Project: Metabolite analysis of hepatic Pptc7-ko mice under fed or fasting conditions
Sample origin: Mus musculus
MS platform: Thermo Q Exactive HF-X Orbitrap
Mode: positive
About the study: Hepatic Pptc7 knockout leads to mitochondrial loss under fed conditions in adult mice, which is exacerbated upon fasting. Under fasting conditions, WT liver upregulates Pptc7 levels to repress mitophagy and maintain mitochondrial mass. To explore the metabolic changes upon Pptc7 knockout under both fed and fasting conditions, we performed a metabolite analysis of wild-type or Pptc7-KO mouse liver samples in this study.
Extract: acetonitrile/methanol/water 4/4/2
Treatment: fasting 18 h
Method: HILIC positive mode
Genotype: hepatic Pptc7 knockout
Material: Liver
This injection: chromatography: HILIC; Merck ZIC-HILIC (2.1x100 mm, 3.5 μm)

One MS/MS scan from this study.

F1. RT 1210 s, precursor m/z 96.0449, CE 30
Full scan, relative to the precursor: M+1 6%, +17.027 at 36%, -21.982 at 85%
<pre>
68.0502; 2 C4H6N+
69.0454; 1
78.0345; 1 C5H4N+
78.9853; 1
96.0450; 100 precursor
</pre>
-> Composition C5H6NO+; not identified further. (p = 0.91).
Candidates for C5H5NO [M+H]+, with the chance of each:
  4-Pyridinol, O=c1cc[nH]cc1 (17%)
  2-Pyridone, O=c1cccc[nH]1 (6%)
  3-methylidene-1H-pyrrol-2-one, C=C1C=CNC1=O (4%)
  3-hydroxypyridine, Oc1cccnc1 (4%)
  not listed (69%)
